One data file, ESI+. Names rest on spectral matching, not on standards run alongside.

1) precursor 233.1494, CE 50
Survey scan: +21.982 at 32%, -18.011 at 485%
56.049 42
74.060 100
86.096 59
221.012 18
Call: Ion C10H21N2O4+, likely [M+H]+ of C10H20N2O4; structure open. Elutes at 12.4 min.
Assigned peaks: 56.049 C3H6N+; 74.060 C3H8NO+; 86.096 C5H12N+
Structure candidates for C10H20N2O4 [M+H]+, most likely first: Threonylleucine, CC(C)CC(NC(=O)C(N)C(C)O)C(=O)O: 11%; Thr-Ile, CCC(C)C(NC(=O)C(N)C(C)O)C(=O)O: 5%; other: 84%

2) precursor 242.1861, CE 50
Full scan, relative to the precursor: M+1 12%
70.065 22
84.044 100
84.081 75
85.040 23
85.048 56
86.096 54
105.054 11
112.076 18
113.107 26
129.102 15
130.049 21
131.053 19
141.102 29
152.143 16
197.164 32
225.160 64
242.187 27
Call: Composition C12H24N3O2+; not identified further. Elutes at 12.4 min.
Assigned peaks: 70.065 C4H8N+; 84.044 C4H6NO+; 84.081 C5H10N+; 85.040 C3H5N2O+; 86.096 C5H12N+; 112.076 C6H10NO+; 113.107 C6H13N2+; 129.102 C6H13N2O+; 141.102 C7H13N2O+; 152.143 C10H18N+ (loss of C2H6N2O2); 225.160 C12H21N2O2+ (loss of NH3); 242.187 C12H24N3O2+ (precursor)

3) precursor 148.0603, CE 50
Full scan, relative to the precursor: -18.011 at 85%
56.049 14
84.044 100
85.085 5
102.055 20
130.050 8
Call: Composition C5H10NO4+; not identified further. Elutes at 12.4 min.
Assigned peaks: 56.049 C3H6N+ (loss of C2H4O4); 84.044 C4H6NO+ (loss of CH2O2 + H2O); 102.055 C4H8NO2+ (loss of CH2O2); 130.050 C5H8NO3+ (loss of H2O)

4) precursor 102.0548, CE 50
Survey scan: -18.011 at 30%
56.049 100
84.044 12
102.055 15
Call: Composition C4H8NO2+; not identified further. Possibly formed in the source. Elutes at 12.4 min.
Assigned peaks: 56.049 C3H6N+ (loss of CH2O2); 84.044 C4H6NO+ (loss of H2O); 102.055 C4H8NO2+ (precursor)

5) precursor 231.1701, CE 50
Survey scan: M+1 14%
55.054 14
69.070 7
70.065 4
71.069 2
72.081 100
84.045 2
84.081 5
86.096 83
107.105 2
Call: Level 3: C11H22N2O3 | [M+H]+ | ValylIsoleucine or isomer | CCC(C)C(NC(=O)C(N)C(C)C)C(=O)O. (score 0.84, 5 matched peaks). Elutes at 12.4 min.
Assigned peaks: 55.054 C4H7+; 70.065 C4H8N+; 72.081 C4H10N+; 84.081 C5H10N+; 86.096 C5H12N+

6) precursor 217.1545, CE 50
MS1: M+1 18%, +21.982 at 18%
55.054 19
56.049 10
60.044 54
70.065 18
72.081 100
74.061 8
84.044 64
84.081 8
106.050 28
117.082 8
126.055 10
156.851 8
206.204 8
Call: Ion C10H21N2O3+, likely [M+H]+ of C10H20N2O3; structure open. Class: Carboxylic acids and derivatives. Elutes at 12.4 min.
Assigned peaks: 55.054 C4H7+; 56.049 C3H6N+; 60.044 C2H6NO+; 70.065 C4H8N+; 72.081 C4H10N+; 74.061 C3H8NO+; 84.044 C4H6NO+; 84.081 C5H10N+; 106.050 C3H8NO3+

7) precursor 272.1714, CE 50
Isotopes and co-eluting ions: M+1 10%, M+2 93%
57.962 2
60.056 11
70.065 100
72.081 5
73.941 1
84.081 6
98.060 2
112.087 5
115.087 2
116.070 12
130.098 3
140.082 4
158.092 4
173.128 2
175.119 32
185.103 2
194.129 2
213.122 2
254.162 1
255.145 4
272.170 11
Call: Ion C11H22N5O3+, likely [M+H]+ of C11H21N5O3; structure open. Elutes at 12.4 min.
Assigned peaks: 70.065 C4H8N+; 72.081 C4H10N+; 84.081 C5H10N+; 112.087 C5H10N3+; 116.070 C5H10NO2+; 175.119 C6H15N4O2+ (loss of C5H7NO); 255.145 C11H19N4O3+ (loss of NH3); 272.170 C11H22N5O3+ (precursor)
Structure candidates for C11H21N5O3 [M+H]+, most likely first: NC(N)=NCCCC(N)C(=O)N1CCCC1C(=O)O: 40%; Prolylarginine, N=C(N)NCCCC(NC(=O)C1CCCN1)C(=O)O: 7%; other: 53%

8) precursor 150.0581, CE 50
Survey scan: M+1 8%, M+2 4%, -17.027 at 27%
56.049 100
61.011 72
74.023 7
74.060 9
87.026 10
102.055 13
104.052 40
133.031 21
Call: Neutral formula C5H11NO2S ([M+H]+); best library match Methionine, SMILES CSCCC(N)C(=O)O. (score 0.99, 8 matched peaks). Elutes at 12.4 min.
Assigned peaks: 56.049 C3H6N+ (loss of C2H6O2S); 61.011 C2H5S+ (loss of C3H7NO2); 74.023 C2H4NO2+ (loss of C3H8S); 74.060 C3H8NO+ (loss of C2H4OS); 87.026 C4H7S+ (loss of CH5NO2); 102.055 C4H8NO2+ (loss of CH4S); 104.052 C4H10NS+ (loss of CH2O2); 133.031 C5H9O2S+ (loss of NH3)

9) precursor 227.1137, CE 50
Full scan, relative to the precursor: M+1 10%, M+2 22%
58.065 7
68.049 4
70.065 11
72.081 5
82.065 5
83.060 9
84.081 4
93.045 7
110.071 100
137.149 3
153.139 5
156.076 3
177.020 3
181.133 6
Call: Ion C9H15N4O3+, likely [M+H]+ of C9H14N4O3; structure open. Elutes at 12.4 min.
Assigned peaks: 58.065 C3H8N+; 70.065 C4H8N+; 72.081 C4H10N+; 82.065 C5H8N+; 83.060 C4H7N2+; 84.081 C5H10N+; 93.045 C5H5N2+; 110.071 C5H8N3+
Structure candidates for C9H14N4O3 [M+H]+, most likely first: CC(NC(=O)C(N)Cc1cnc[nH]1)C(=O)O: 12%; Alanylhistidine, CC(N)C(=O)NC(Cc1cnc[nH]1)C(=O)O: 3%; other: 85%

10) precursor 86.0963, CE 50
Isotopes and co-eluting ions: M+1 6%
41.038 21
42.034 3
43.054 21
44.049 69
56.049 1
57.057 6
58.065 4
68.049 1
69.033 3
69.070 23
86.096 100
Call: Composition C5H12N+; not identified further. Possibly formed in the source. Elutes at 12.4 min.
Assigned peaks: 41.038 C3H5+ (loss of C2H7N); 42.034 C2H4N+ (loss of C3H8); 43.054 C3H7+ (loss of C2H5N); 44.049 C2H6N+ (loss of C3H6); 58.065 C3H8N+ (loss of C2H4); 69.070 C5H9+ (loss of NH3); 86.096 C5H12N+ (precursor)

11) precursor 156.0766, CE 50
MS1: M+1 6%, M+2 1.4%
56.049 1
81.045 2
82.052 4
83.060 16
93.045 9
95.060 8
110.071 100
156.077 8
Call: [M+H]+, C6H9N3O2, n1c[nH]c(CC(N)C(=O)O)c1, histidine [level 2]. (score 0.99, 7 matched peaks). Elutes at 12.5 min.
Assigned peaks: 56.049 C3H6N+; 81.045 C4H5N2+ (loss of C2H5NO2); 83.060 C4H7N2+ (loss of C2H3NO2); 93.045 C5H5N2+ (loss of CH5NO2); 95.060 C5H7N2+ (loss of CH3NO2); 110.071 C5H8N3+ histidine immonium; 156.077 C6H10N3O2+ (precursor)

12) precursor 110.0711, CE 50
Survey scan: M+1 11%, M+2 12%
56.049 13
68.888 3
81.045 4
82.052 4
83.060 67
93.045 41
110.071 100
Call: Composition C5H8N3+; not identified further. Possibly formed in the source. Elutes at 12.4 min.
Assigned peaks: 56.049 C3H6N+ (loss of C2H2N2); 81.045 C4H5N2+ (loss of CH3N); 83.060 C4H7N2+ (loss of HCN); 93.045 C5H5N2+ (loss of NH3); 110.071 C5H8N3+ (precursor)

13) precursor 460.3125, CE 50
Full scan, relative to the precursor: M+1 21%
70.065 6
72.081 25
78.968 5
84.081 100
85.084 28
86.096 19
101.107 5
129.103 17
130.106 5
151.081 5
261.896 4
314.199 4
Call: Ion C21H42N5O6+, likely [M+H]+ of C21H41N5O6; structure open. Elutes at 12.4 min.
Assigned peaks: 70.065 C4H8N+; 72.081 C4H10N+; 84.081 C5H10N+; 86.096 C5H12N+; 101.107 C5H13N2+; 129.103 C6H13N2O+

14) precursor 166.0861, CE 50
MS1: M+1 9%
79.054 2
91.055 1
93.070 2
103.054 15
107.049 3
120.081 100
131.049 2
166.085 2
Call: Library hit: Phenylalanine; C9H11NO2; [M+H]+; NC(Cc1ccccc1)C(=O)O. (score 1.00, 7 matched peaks). Elutes at 12.5 min.
Assigned peaks: 79.054 C6H7+ (loss of C3H5NO2); 91.055 C7H7+ (loss of C2H5NO2); 93.070 C7H9+ (loss of C2H3NO2); 103.054 C8H7+ (loss of CH5NO2); 107.049 C7H7O+ (loss of C2H5NO); 120.081 C8H10N+ (loss of CH2O2); 131.049 C9H7O+ (loss of H2O + NH3); 166.085 C9H12NO2+ (precursor)

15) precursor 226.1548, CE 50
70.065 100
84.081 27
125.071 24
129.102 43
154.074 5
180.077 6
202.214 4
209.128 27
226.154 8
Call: Composition C11H20N3O2+; not identified further. Elutes at 12.4 min.
Assigned peaks: 70.065 C4H8N+; 84.081 C5H10N+; 125.071 C6H9N2O+; 129.102 C6H13N2O+ (loss of C5H7NO); 209.128 C11H17N2O2+ (loss of NH3); 226.154 C11H20N3O2+ (precursor)

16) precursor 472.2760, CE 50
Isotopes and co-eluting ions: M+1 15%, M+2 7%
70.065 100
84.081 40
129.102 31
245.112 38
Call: Composition C21H38N5O7+; not identified further. Elutes at 12.4 min.
Assigned peaks: 70.065 C4H8N+; 84.081 C5H10N+; 129.102 C6H13N2O+; 245.112 C10H17N2O5+

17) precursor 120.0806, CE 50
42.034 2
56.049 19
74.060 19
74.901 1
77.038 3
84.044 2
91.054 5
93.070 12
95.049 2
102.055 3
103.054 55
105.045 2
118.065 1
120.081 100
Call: Composition C8H10N+; not identified further. Possibly formed in the source. Elutes at 12.4 min.
Assigned peaks: 56.049 C3H6N+ (loss of C5H4); 77.038 C6H5+ (loss of C2H5N); 91.054 C7H7+ (loss of CH3N); 93.070 C7H9+ (loss of HCN); 103.054 C8H7+ (loss of NH3); 120.081 C8H10N+ (precursor)

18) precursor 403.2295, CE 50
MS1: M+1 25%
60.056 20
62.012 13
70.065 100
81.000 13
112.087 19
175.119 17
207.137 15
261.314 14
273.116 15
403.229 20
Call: Ion C16H31N6O6+, likely [M+H]+ of C16H30N6O6; structure open. Elutes at 12.5 min.
Assigned peaks: 70.065 C4H8N+; 112.087 C5H10N3+; 175.119 C6H15N4O2+; 403.229 C16H31N6O6+ (precursor)

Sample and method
Organism or sample type: Escherichia coli
Acquired on: Thermo Orbitrap Exploris 240
Material: culture supernatant
Time: 4 h
Strain: clinical isolate
Dose: 4x MIC
Study: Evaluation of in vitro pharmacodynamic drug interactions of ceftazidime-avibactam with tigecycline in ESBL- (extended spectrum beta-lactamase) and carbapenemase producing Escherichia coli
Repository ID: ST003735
